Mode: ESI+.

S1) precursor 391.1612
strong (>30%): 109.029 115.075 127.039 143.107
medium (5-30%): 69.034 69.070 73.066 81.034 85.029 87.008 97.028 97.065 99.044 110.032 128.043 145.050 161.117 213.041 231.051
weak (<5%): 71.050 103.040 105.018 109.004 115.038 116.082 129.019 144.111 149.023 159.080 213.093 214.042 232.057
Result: Tentative composition C17H27O10+. Estimated probability 0.89. It comes off at 4.2 min.
Fragment ions: 69.034 C4H5O+; 69.070 C5H9+; 73.066 C4H9O+; 81.034 C5H5O+; 85.029 C4H5O2+; 87.008 C3H3O3+; 97.028 C5H5O2+; 97.065 C6H9O+; 99.044 C5H7O2+; 109.029 C6H5O2+; 115.075 C6H11O2+; 127.039 C6H7O3+; 143.107 C8H15O2+; 145.050 C6H9O4+; 161.117 C8H17O3+; 213.041 C9H9O6+ loss of C8H18O4; 231.051 C9H11O7+ loss of C8H16O3

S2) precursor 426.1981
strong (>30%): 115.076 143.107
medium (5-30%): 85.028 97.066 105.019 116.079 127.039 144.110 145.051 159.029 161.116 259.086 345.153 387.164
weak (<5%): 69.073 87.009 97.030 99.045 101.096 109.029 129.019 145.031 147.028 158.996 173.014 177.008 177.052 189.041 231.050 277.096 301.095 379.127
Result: Ion C17H32NO11+, likely [M+NH4]+ of C17H28O11; structure open. Estimated probability 0.99. It comes off at 4.2 min.
Fragment ions: 97.066 C6H9O+; 105.019 C3H5O4+; 109.029 C6H5O2+; 115.076 C6H11O2+; 127.039 C6H7O3+; 143.107 C8H15O2+; 159.029 C6H7O5+

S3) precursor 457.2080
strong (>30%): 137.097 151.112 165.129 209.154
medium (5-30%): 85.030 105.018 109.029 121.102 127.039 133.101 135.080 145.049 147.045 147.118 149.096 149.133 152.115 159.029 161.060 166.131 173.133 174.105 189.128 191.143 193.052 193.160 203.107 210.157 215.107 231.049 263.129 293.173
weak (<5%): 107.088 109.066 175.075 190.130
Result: Ion C22H33O10+, likely [M+H]+ of C22H32O10; structure open. Estimated probability 0.93. It comes off at 4.3 min.
Fragment ions: 105.018 C3H5O4+; 109.029 C6H5O2+; 109.066 C7H9O+; 121.102 C9H13+; 127.039 C6H7O3+; 133.101 C10H13+; 135.080 C9H11O+; 137.097 C9H13O+; 145.049 C6H9O4+; 147.045 C9H7O2+; 149.096 C10H13O+; 149.133 C11H17+; 151.112 C10H15O+; 159.029 C6H7O5+; 161.060 C10H9O2+; 165.129 C11H17O+; 173.133 C13H17+; 189.128 C13H17O+; 191.143 C13H19O+; 193.160 C13H21O+; 203.107 C13H15O2+; 209.154 C13H21O2+; 215.107 C14H15O2+; 263.129 C15H19O4+ loss of C7H14O6
Structure candidates for C22H32O10 [M+H]+, most likely first: CC1=CC(=O)CC(C)(C)C1C=CC(C)OC1OC(COC(=O)CC(=O)O)C(O)C(O)C1O (in silico) 15%; none of these 85%

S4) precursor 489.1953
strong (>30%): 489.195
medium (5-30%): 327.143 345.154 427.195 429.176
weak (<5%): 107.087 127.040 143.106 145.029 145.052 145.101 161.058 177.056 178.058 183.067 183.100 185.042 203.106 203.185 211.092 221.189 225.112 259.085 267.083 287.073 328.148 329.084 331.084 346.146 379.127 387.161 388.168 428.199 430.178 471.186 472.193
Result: Ion C20H34NaO12+, likely [M+Na]+ of C20H34O12; structure open. Likely class: Saccharolipids. Estimated probability 0.96. It comes off at 4.3 min.
Fragment ions: 127.040 C6H7O3+; 143.106 C8H15O2+; 145.029 C9H5O2+; 177.056 C10H9O3+; 183.100 C8H16NaO3+; 185.042 C6H10NaO5+; 203.106 C11H16NaO2+; 327.143 C14H24NaO7+ loss of C6H10O5; 329.084 C12H18NaO9+ loss of C8H16O3; 427.195 C19H32NaO9+ loss of CH2O3; 429.176 C18H30NaO10+ loss of C2H4O2; 471.186 C20H32NaO11+ loss of H2O; 489.195 precursor

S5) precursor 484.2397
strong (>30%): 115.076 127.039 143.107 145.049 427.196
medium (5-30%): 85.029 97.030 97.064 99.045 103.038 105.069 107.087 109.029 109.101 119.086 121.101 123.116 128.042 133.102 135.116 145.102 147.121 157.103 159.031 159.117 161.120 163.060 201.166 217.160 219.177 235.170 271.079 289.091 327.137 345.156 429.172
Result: The ion is C20H38NO12+. Estimated probability 0.96. It comes off at 4.3 min.
Fragment ions: 85.029 C4H5O2+; 97.030 C5H5O2+; 97.064 C6H9O+; 99.045 C5H7O2+; 109.029 C6H5O2+; 109.101 C8H13+; 115.076 C6H11O2+; 119.086 C9H11+; 123.116 C9H15+; 127.039 C6H7O3+; 133.102 C10H13+; 135.116 C10H15+; 143.107 C8H15O2+; 145.049 C6H9O4+; 145.102 C11H13+; 157.103 C12H13+; 159.031 C9H5NO2+•; 159.117 C12H15+; 161.120 C11H15N+•; 163.060 C6H11O5+; 217.160 C15H21O+; 235.170 C15H23O2+

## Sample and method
Source given for the study: food metagenome
MS platform: maXis
Preparation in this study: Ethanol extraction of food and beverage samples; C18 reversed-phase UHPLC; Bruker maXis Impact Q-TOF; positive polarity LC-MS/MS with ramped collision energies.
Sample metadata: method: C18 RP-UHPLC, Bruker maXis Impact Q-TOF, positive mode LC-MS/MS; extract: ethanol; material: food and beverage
Study: Global Foodomics dataset 3500
Repository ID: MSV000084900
